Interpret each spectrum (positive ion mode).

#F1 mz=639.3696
141.1017:7[C7H13N2O+] 169.0973:11[C8H13N2O2+] 199.1802:10[C11H23N2O+] 227.1746:10[C12H23N2O2+] 244.1653:9[C11H22N3O3+] 245.1135:44 284.1960:7[C14H26N3O3+] 342.1661:100[C15H24N3O6+] 343.1685:16 413.2028:12[C18H29N4O7+]
C30H51N6O9+; most likely C30H50N6O9 as [M+H]+. No structure assigned. Class: Polypeptides. RT = 195 s

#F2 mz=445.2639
157.1331:34[C8H17N2O+] 173.0915:33[C7H13N2O3+] 178.0604:24[C8H8N3O2+] 185.1282:45[C9H17N2O2+] 197.1269:49[C10H17N2O2+] 201.0871:35[C8H13N2O4+] 203.1381:38[C9H19N2O3+] 215.1382:100[C10H19N2O3+] 229.1544:33[C11H21N2O3+] 243.1332:97[C11H19N2O4+]
C20H37N4O7+; most likely C20H36N4O7 as [M+H]+. No structure assigned. RT = 203 s

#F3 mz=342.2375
110.0710:13[C5H8N3+] 120.0803:14 129.1008:10 130.0878:7 136.0753:9[C8H10NO+] 156.0756:7[C6H10N3O2+] 183.1491:17[C10H19N2O+] 199.1804:12[C11H23N2O+] 229.1548:100[C11H21N2O3+] 230.1571:16
C17H32N3O4+; most likely C17H31N3O4 as [M+H]+. No structure assigned. RT = 215 s.
Chance of each structure for C17H31N3O4 [M+H]+: diprotin A, CCC(C)C(N)C(=O)N1CCCC1C(=O)NC(C(=O)O)C(C)CC, p=0.20 | Leu-Pro-Ile, CCC(C)C(NC(=O)C1CCCN1C(=O)C(N)CC(C)C)C(=O)O, p=0.05 | something else, p=0.75

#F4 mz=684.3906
129.1015:23 183.1487:50[C10H19N2O+] 211.1438:68[C11H19N2O2+] 242.1510:25 339.2022:25 343.1602:28 344.1451:22 452.2867:28 571.3077:42 684.3907:100[precursor]
C31H54N7O10+; most likely C31H53N7O10 as [M+H]+. No structure assigned. RT = 242 s

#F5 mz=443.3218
110.0707:16[C5H8N3+] 120.0803:26 129.1030:16 136.0760:18[C8H10NO+] 159.0910:15[C10H11N2+] 185.1648:100[C10H21N2O+] 186.1666:19 199.1809:33[C11H23N2O+] 213.1599:63[C11H21N2O2+] 231.1706:22[C11H23N2O3+]
C22H43N4O5+; most likely C22H42N4O5 as [M+H]+. No structure assigned. RT = 251 s

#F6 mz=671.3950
185.1652:20[C10H21N2O+] 199.1076:33[C9H15N2O3+] 213.1600:31[C11H21N2O2+] 215.1387:38[C10H19N2O3+] 227.1029:41 243.1343:17 314.2072:10[C15H28N3O4+] 358.1973:100[C16H28N3O6+] 359.1999:22 459.2428:21
C31H55N6O10+; most likely C31H54N6O10 as [M+H]+. No structure assigned. RT = 255 s

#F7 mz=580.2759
120.0803:45 130.0643:19[C9H8N+] 159.0916:35[C10H11N2+] 175.0858:100[C10H11N2O+] 183.1120:13[C9H15N2O2+] 187.0851:21 229.1170:22[C10H17N2O4+] 306.1598:48[C19H20N3O+] 307.1625:15 334.1558:29
C30H38N5O7+; most likely C30H37N5O7 as [M+H]+. No structure assigned. Class: Polypeptides. RT = 278 s.
Chance of each structure for C30H37N5O7 [M+H]+: CC(C)C(NC(=O)C(CCC(=O)O)NC(=O)C(Cc1c[nH]c2ccccc12)NC(=O)C(N)Cc1ccccc1)C(=O)O (in silico), p=0.16 | something else, p=0.84

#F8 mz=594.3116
120.0804:100 121.0823:15 187.1075:18[C8H15N2O3+] 207.1125:36[C11H15N2O2+] 235.1068:25[C12H15N2O3+] 243.1340:46[C11H19N2O4+] 249.1239:33[C13H17N2O3+] 277.1178:40[C14H17N2O4+] 316.1644:27[C17H22N3O3+] 364.1501:20[C17H22N3O6+]
C28H44N5O9+; most likely C28H43N5O9 as [M+H]+. No structure assigned. Class: Carboxylic acids and derivatives. RT = 278 s

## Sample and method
Organism: Mus musculus
MS platform: maXis
Preparation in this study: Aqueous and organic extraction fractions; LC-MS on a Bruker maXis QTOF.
Extract: aqueous
Project: Mouse dataset
Tags: Mouse
